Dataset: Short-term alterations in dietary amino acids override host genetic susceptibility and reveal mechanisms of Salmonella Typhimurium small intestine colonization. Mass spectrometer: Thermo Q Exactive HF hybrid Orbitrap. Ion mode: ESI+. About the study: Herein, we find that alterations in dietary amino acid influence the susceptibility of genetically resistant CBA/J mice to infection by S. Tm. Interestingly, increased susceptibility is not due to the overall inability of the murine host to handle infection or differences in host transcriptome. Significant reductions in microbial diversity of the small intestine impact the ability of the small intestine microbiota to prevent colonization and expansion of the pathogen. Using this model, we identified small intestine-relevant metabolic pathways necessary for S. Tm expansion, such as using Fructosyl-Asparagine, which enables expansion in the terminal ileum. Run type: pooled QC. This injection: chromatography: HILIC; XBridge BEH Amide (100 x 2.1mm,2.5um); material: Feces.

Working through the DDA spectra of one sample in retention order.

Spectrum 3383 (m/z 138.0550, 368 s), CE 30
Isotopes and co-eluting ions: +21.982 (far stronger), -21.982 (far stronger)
74.0520 1
80.0496 3 C5H6N+ loss of C2H2O2
82.0871 1
93.0575 8 C6H7N+•
94.0652 2 C6H8N+ loss of CO2
95.0606 6
107.0252 1
107.8979 1
109.0762 2
120.0447 4 C7H6NO+ loss of H2O
138.0550 100 precursor
Assignment: Composition C7H8NO2+; not identified further. Confidence 1.00.

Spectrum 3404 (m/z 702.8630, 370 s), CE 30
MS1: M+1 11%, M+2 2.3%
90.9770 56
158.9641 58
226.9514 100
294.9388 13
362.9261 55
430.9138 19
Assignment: No confident match or formula.

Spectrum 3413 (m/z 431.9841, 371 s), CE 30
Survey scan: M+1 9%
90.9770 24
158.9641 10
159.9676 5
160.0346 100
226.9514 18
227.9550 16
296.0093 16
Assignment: Unassigned.

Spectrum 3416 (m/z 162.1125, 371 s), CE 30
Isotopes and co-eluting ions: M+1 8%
60.0810 19 C3H10N+
73.0284 4 C3H5O2+ loss of C4H11NO
85.0289 4 C4H5O2+ loss of C3H11NO
102.0915 6 C5H12NO+ loss of C2H4O2
103.0391 21 C4H7O3+ loss of C3H9N
116.0706 3 C5H10NO2+ loss of C2H6O
162.1125 100 precursor
Assignment: Composition C7H16NO3+; not identified further. Confidence 1.00.

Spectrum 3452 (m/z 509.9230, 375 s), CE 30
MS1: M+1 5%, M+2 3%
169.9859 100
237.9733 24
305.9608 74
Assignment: Unknown.

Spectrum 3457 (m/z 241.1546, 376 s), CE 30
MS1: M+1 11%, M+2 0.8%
58.0654 2 C3H8N+
84.0813 1 C5H10N+
128.0319 1
128.1071 1 C7H14NO+
196.0970 1 C10H14NO3+ loss of C2H7N
241.1547 100 precursor
Assignment: Composition C12H21N2O3+; not identified further. Confidence 0.98.

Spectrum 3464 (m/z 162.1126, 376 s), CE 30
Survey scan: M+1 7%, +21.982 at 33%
55.0546 1 C4H7+
58.0654 9 C3H8N+
59.0732 5
60.0810 6 C3H10N+
70.0652 1 C4H8N+ loss of C3H8O3
73.0284 6 C3H5O2+ loss of C4H11NO
73.0648 1 C4H9O+ loss of C3H7NO2
84.0809 1 C5H10N+ loss of C2H6O3
85.0289 1 C4H5O2+ loss of C3H11NO
90.0554 1 C3H8NO2+ loss of C4H8O
102.0914 5 C5H12NO+ loss of C2H4O2
103.0391 6 C4H7O3+ loss of C3H9N
116.0706 5 C5H10NO2+ loss of C2H6O
162.1125 100 precursor
Assignment: Composition C7H16NO3+; not identified further. Confidence 1.00.

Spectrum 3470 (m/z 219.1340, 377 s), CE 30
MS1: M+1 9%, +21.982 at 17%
60.0446 100 C2H6NO+
86.0969 50 C5H12N+
132.1020 76 C6H14NO2+ loss of C3H5NO2
173.1287 47 C8H17N2O2+ loss of CH2O2
201.1234 10 C9H17N2O3+ loss of H2O
219.1342 28 precursor
Assignment: Level 2: Serylleucine | C9H18N2O4 | [M+H]+ | CC(C)CC(NC(=O)C(N)CO)C(=O)O Regioisomers cannot be ruled out by MS2. (Organic acids and derivatives > Carboxylic acids and derivatives)

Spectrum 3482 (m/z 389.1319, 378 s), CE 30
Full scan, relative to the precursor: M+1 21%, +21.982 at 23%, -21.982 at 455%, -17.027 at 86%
70.0651 1 C4H8N+
72.0808 3 C4H10N+
74.0600 1 C3H8NO+
96.0059 1 C2H3NNaO2+
115.0499 4 C4H7N2O2+
116.0704 6 C5H10NO2+
132.0810 4 C9H10N+
138.0158 1 C4H5NNaO3+
141.0023 1 C2H5O7+
143.0315 3 C4H8NaO4+
159.0919 1 C10H11N2+
171.1126 2 C8H15N2O2+
178.0629 1 C11H9NNa+
182.0579 4 C10H9NNaO+
187.0868 4 C11H11N2O+
201.0609 2
201.1232 1 C9H17N2O3+
202.0687 2 C6H13NNaO5+
210.0532 4 C11H9NNaO2+
219.1341 3 C9H19N2O4+
227.0800 6 C11H12N2NaO2+
235.0553 1
246.1235 7 C13H19NaO3+•
258.0598 1
269.0894 10 C13H14N2NaO3+
272.1604 2
274.1180 8 C14H19NaO4+•
291.1100 1
309.1216 3 C16H18N2NaO3+ loss of CH4O4
311.2437 1
327.1325 1 C16H20N2NaO4+ loss of CH2O3
345.1437 1
353.1115 2
371.1213 3 C17H20N2NaO6+ loss of H2O
371.2282 2
389.1317 100 precursor
Assignment: Ion C17H22N2NaO7+, likely [M+Na]+ of C17H22N2O7; structure open. Confidence 0.99.
Candidates for C17H22N2O7 [M+Na]+, with the chance of each: O=CC(NC(Cc1c[nH]c2ccccc12)C(=O)O)C(O)C(O)C(O)CO (in silico) (0.12); O=C(O)C(CC1=C2C=CC=CC2N=C1)NCC1(O)OCC(O)C(O)C1O (0.09); not listed (0.79)

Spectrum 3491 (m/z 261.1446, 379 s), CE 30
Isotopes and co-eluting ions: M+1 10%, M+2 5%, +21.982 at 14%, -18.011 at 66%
84.0448 49 C4H6NO+
86.0969 82 C5H12N+
87.1002 4
102.0551 16 C4H8NO2+
132.1020 55 C6H14NO2+
148.0606 6 C5H10NO4+
188.0715 8
197.1285 69 C10H17N2O2+ loss of CH2O2 + H2O
225.1228 9 C11H17N2O3+ loss of 2 H2O
243.1336 100 C11H19N2O4+ loss of H2O
261.1444 6 precursor
Assignment: Ion C11H21N2O5+, likely [M+H]+ of C11H20N2O5; structure open. Class: Carboxylic acids and derivatives. Confidence 0.97.
Candidates for C11H20N2O5 [M+H]+, with the chance of each: glutamylisoleucine, CCC(C)C(NC(=O)C(N)CCC(=O)O)C(=O)O (0.25); Glu-Leu, CC(C)CC(NC(=O)C(N)CCC(=O)O)C(=O)O (0.03); gamma-Glu-Ile, CCC(C)C(NC(=O)CCC(N)C(=O)O)C(=O)O (0.03); not listed (0.69)

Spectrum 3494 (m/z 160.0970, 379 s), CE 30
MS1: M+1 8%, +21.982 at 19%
70.0652 38 C4H8N+ loss of C3H6O3
114.0551 5 C5H8NO2+ loss of C2H6O
114.0913 52 C6H12NO+ loss of CH2O2
142.0866 10 C7H12NO2+ loss of H2O
160.0969 100 precursor
Assignment: Ion C7H14NO3+, likely [M+H]+ of C7H13NO3; structure open. Class: Carboxylic acids and derivatives. Confidence 0.98.
Candidates for C7H13NO3 [M+H]+, with the chance of each: Medicanine, O=C(O)C1CCN1CCCO (0.49); 1-(2-hydroxyethyl)pyrrolidine-2-carboxylic acid, O=C(O)C1CCCN1CCO (0.06); not listed (0.45)

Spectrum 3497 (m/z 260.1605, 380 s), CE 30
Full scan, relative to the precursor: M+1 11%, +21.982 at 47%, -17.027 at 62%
72.0808 35 C4H10N+
83.0609 21 C4H7N2+
84.0449 34 C4H6NO+
85.0483 7
86.0969 100 C5H12N+
101.0715 5 C4H9N2O+
115.0870 8 C5H11N2O+
129.0661 10 C5H9N2O2+
132.1020 15 C6H14NO2+
143.0820 6 C6H11N2O2+
143.1181 58 C7H15N2O+
147.0769 6 C5H11N2O3+
157.1338 9 C8H17N2O+
171.1128 41 C8H15N2O2+ loss of C3H7NO2
189.1232 6 C8H17N2O3+ loss of C3H5NO
196.1444 13 C10H18N3O+ loss of CH2O2 + H2O
197.1284 37 C10H17N2O2+ loss of CH5NO2
242.0849 8
242.1496 72 C11H20N3O3+ loss of H2O
243.1339 43 C11H19N2O4+ loss of NH3
260.1613 11 precursor
Assignment: Ion C11H22N3O4+, likely [M+H]+ of C11H21N3O4; structure open. Class: Carboxylic acids and derivatives. Confidence 0.97.
Candidates for C11H21N3O4 [M+H]+, with the chance of each: Gln-Ile, CCC(C)C(NC(=O)C(N)CCC(N)=O)C(=O)O (0.13); Gln-Leu, CC(C)CC(NC(=O)C(N)CCC(N)=O)C(=O)O (0.04); not listed (0.83)

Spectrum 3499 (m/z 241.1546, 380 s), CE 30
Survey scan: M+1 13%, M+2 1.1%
58.0654 2 C3H8N+
84.0448 1 C4H6NO+
84.0812 1 C5H10N+
128.1070 1 C7H14NO+
196.0970 2 C10H14NO3+ loss of C2H7N
241.1546 100 precursor
Assignment: Composition C12H21N2O3+; not identified further. Confidence 0.98.

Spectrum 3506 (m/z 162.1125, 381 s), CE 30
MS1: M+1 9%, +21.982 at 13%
55.0545 7 C4H7+
58.0654 6 C3H8N+
59.0732 4
60.0810 5 C3H10N+
70.0652 2 C4H8N+ loss of C3H8O3
72.0443 2 C3H6NO+ loss of C4H10O2
73.0284 15 C3H5O2+ loss of C4H11NO
73.0648 9 C4H9O+ loss of C3H7NO2
84.0812 5 C5H10N+ loss of C2H6O3
90.0553 10 C3H8NO2+ loss of C4H8O
102.0915 29 C5H12NO+ loss of C2H4O2
103.0391 5 C4H7O3+ loss of C3H9N
116.0705 15 C5H10NO2+ loss of C2H6O
144.0660 2
144.1019 1 C7H14NO2+ loss of H2O
162.1125 100 precursor
Assignment: Composition C7H16NO3+; not identified further. Confidence 1.00.

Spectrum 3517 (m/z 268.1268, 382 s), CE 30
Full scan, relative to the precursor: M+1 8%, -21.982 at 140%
138.0164 2 C4H5NNaO3+
155.0428 47 C4H8N2NaO3+
268.1268 100 precursor
Assignment: Ion C10H19N3NaO4+, likely [M+Na]+ of C10H19N3O4; structure open. Class: Carboxylic acids and derivatives. Confidence 0.97.

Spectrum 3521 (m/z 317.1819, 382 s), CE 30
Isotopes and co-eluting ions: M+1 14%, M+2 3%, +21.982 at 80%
70.0291 4 C3H4NO+
70.0654 8 C4H8N+
86.0969 47 C5H12N+
87.0557 18 C3H7N2O+
88.0399 6 C3H6NO2+
98.0238 4 C4H4NO2+
99.0557 7 C4H7N2O+
113.0708 18 C5H9N2O+
115.0508 5 C4H7N2O2+
124.0393 23 C6H6NO2+
129.0661 6 C5H9N2O2+
132.1020 24 C6H14NO2+
141.0659 38 C6H9N2O2+
143.0318 5
158.0925 100 C6H12N3O2+
169.0609 7 C7H9N2O3+
186.0874 81 C7H12N3O3+
197.0979 5
200.1394 17 C9H18N3O2+
203.1389 21 C9H19N2O3+
213.1240 5 C10H17N2O3+
228.1355 5
237.1239 15 C12H17N2O3+ loss of CH8N2O2
241.1183 9 C11H17N2O4+ loss of C2H8N2O
254.1504 6 C12H20N3O3+ loss of CH5NO2
258.1454 5 C11H20N3O4+ loss of C2H5NO
283.1284 25
299.1720 12 C13H23N4O4+ loss of H2O
300.1562 12 C13H22N3O5+ loss of NH3
317.1845 8 precursor
Assignment: Ion C13H25N4O5+, likely [M+H]+ of C13H24N4O5; structure open. Class: Polypeptides. Confidence 0.99.
Candidates for C13H24N4O5 [M+H]+, with the chance of each: Asn-Ala-Leu, CC(C)CC(NC(=O)C(C)NC(=O)C(N)CC(N)=O)C(=O)O (0.19); Asn-Ala-Ile, CCC(C)C(NC(=O)C(C)NC(=O)C(N)CC(N)=O)C(=O)O (0.11); not listed (0.70)

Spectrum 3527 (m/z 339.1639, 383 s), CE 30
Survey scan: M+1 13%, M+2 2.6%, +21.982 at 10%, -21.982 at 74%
155.0427 9 C4H8N2NaO3+
209.0541 2 C7H10N2NaO4+
226.0798 42 C7H13N3NaO4+
268.1278 2 C10H19N3NaO4+ loss of C3H5NO
339.1638 100 precursor
Assignment: Ion C13H24N4NaO5+, likely [M+Na]+ of C13H24N4O5; structure open. Confidence 1.00.

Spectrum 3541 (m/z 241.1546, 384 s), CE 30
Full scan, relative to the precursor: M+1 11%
58.0654 2 C3H8N+
84.0448 3 C4H6NO+
84.0813 1 C5H10N+
128.0318 3
128.1072 1 C7H14NO+
130.0499 1 C5H8NO3+
196.0969 2 C10H14NO3+ loss of C2H7N
241.1546 100 precursor
Assignment: Composition C12H21N2O3+; not identified further. Confidence 0.98.
